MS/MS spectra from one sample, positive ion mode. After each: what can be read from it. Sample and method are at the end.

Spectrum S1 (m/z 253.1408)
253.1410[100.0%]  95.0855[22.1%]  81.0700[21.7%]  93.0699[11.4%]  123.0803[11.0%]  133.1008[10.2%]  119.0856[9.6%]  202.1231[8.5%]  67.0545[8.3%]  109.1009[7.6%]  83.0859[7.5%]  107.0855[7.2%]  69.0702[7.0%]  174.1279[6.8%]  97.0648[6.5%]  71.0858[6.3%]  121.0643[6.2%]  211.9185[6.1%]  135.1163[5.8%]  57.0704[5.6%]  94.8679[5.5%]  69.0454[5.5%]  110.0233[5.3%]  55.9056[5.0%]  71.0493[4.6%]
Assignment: The ion is C12H22NaO4+. This ion alone may not settle the call. It comes off at 265 s.
Assigned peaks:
  57.0704: C4H9+
  67.0545: C5H7+
  69.0702: C5H9+
  71.0493: C4H7O+
  71.0858: C5H11+
  81.0700: C6H9+
  83.0859: C6H11+
  93.0699: C7H9+
  95.0855: C7H11+
  97.0648: C6H9O+
  107.0855: C8H11+
  109.1009: C8H13+
  119.0856: C9H11+
  121.0643: C8H9O+
  123.0803: C8H11O+
  133.1008: C10H13+
  135.1163: C10H15+
  253.1410: C12H22NaO4+ (precursor)

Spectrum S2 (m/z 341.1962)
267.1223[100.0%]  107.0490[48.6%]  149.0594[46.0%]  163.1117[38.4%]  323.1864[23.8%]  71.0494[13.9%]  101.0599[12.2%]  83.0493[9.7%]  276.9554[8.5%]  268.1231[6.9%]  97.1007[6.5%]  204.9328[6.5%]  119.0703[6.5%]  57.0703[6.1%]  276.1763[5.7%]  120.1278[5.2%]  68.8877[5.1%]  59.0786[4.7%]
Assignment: C18H29O6+; most likely C18H28O6 as [M+H]+. No structure assigned. It comes off at 320 s.
Assigned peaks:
  57.0703: C4H9+
  71.0494: C4H7O+
  83.0493: C5H7O+
  97.1007: C7H13+
  101.0599: C5H9O2+
  107.0490: C7H7O+
  119.0703: C5H11O3+
  149.0594: C9H9O2+
  163.1117: C11H15O+
  267.1223: C14H19O5+ loss of C4H10O
  323.1864: C18H27O5+ loss of H2O
Chance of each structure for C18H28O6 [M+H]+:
  CC(C)(C)c1cc(CCC(=O)OCC(CO)(CO)CO)ccc1O (in silico) (0.21)
  something else (0.79)

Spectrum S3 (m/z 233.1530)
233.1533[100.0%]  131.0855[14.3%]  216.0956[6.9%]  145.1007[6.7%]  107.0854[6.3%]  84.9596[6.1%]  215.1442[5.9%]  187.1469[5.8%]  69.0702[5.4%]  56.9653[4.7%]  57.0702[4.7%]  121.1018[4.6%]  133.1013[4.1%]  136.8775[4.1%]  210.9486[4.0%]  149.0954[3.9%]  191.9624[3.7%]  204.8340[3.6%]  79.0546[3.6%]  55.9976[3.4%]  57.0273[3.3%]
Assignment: The ion is C15H21O2+. It comes off at 291 s.
Assigned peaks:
  57.0702: C4H9+
  69.0702: C5H9+
  79.0546: C6H7+
  107.0854: C8H11+
  121.1018: C9H13+
  131.0855: C10H11+
  133.1013: C10H13+
  145.1007: C11H13+ loss of C4H8O2
  149.0954: C10H13O+ loss of C5H8O
  233.1533: C15H21O2+ (precursor)
Chance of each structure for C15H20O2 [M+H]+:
  Isovelleral, CC1(C)CC2C=C(C=O)C3(C=O)CC3(C)C2C1 (0.32)
  CC1=CC2CC(C)(C)C(=O)C2C2(C)CC(=O)C12 (0.03)
  something else (0.65)

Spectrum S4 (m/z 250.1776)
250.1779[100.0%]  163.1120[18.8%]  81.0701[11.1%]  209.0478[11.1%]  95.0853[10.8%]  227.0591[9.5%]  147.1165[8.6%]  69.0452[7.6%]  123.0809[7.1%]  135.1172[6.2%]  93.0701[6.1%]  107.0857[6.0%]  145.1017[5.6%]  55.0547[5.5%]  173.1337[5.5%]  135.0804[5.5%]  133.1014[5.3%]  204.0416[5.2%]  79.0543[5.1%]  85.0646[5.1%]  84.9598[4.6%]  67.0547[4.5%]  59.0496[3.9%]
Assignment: The ion is C13H25NNaO2+. This ion alone may not settle the call. It comes off at 265 s.
Assigned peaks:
  55.0547: C4H7+
  59.0496: C3H7O+
  67.0547: C5H7+
  79.0543: C6H7+
  81.0701: C6H9+
  85.0646: C5H9O+
  93.0701: C7H9+
  95.0853: C7H11+
  107.0857: C8H11+
  123.0809: C8H11O+
  133.1014: C10H13+
  135.0804: C9H11O+
  135.1172: C10H15+
  145.1017: C11H13+
  147.1165: C11H15+
  163.1120: C11H15O+ loss of C2H10NNaO
  250.1779: C13H25NNaO2+ (precursor)

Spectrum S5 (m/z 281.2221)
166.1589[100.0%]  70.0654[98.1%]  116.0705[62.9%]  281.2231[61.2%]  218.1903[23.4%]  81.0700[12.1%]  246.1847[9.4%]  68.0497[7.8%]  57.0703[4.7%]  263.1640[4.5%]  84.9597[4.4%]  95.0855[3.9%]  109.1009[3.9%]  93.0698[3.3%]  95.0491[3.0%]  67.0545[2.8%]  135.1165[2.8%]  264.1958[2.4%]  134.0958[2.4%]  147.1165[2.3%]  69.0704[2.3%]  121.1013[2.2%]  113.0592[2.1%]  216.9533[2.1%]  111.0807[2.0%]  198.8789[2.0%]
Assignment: Tentative composition C16H29N2O2+. It comes off at 278 s.
Assigned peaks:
  57.0703: C4H9+
  68.0497: C4H6N+
  70.0654: C4H8N+
  81.0700: C6H9+
  116.0705: C5H10NO2+
  166.1589: C11H20N+
  218.1903: C15H24N+ loss of CH5NO2
  246.1847: C16H24NO+ loss of H2O + NH3
  281.2231: C16H29N2O2+ (precursor)

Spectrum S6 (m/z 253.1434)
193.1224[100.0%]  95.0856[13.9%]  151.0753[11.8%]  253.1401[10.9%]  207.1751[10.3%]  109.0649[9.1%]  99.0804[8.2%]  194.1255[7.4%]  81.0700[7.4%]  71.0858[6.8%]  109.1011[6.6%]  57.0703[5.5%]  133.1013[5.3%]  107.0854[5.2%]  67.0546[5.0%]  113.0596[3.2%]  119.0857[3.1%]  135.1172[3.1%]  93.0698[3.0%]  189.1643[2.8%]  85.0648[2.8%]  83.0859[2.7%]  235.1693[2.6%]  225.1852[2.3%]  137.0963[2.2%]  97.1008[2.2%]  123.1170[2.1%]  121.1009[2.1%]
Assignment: The ion is C14H21O4+. It comes off at 301 s.
Assigned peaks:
  57.0703: C4H9+
  67.0546: C5H7+
  71.0858: C5H11+
  81.0700: C6H9+
  95.0856: C7H11+
  99.0804: C6H11O+
  107.0854: C8H11+
  109.0649: C7H9O+
  109.1011: C8H13+
  133.1013: C10H13+
  151.0753: C9H11O2+
  193.1224: C12H17O2+ loss of C2H4O2

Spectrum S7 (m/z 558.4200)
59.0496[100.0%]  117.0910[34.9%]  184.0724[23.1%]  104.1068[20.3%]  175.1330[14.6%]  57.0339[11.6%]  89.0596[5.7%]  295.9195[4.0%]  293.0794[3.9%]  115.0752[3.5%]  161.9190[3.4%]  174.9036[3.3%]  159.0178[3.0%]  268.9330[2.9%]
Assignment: The ion is C27H60NO10+. It comes off at 297 s.
Assigned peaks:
  57.0339: C3H5O+
  59.0496: C3H7O+
  89.0596: C4H9O2+
  117.0910: C6H13O2+
  175.1330: C9H19O3+
  184.0724: C9H12O4+•

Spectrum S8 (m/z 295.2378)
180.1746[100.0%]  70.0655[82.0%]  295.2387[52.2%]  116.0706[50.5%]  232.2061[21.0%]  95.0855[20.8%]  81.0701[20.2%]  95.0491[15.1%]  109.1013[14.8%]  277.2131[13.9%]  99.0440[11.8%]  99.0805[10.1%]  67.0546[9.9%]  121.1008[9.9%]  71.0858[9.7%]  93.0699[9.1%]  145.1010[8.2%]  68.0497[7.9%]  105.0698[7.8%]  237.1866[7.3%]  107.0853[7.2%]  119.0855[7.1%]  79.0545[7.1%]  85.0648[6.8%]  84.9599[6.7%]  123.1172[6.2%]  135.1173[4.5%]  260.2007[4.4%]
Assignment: Tentative composition C17H31N2O2+. This ion alone may not settle the call. It comes off at 298 s.
Assigned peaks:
  67.0546: C5H7+
  68.0497: C4H6N+
  70.0655: C4H8N+
  71.0858: C5H11+
  79.0545: C6H7+
  81.0701: C6H9+
  85.0648: C5H9O+
  93.0699: C7H9+
  95.0491: C6H7O+
  95.0855: C7H11+
  99.0440: C5H7O2+
  99.0805: C6H11O+
  105.0698: C8H9+
  107.0853: C8H11+
  109.1013: C8H13+
  116.0706: C5H10NO2+
  119.0855: C9H11+
  121.1008: C9H13+
  123.1172: C9H15+
  135.1173: C10H15+
  145.1010: C11H13+
  180.1746: C12H22N+
  232.2061: C16H26N+ loss of CH5NO2
  260.2007: C17H26NO+ loss of H2O + NH3
  295.2387: C17H31N2O2+ (precursor)

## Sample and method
Organism: Mus musculus
MS platform: Q Exactive
Strain: C57BL/6N
Extract: methanol-water (4:1)
Health: healthy
Material: serum
Method: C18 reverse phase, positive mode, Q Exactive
Treatment: control (no sleep deprivation)
Project: ONR Primary - plasma
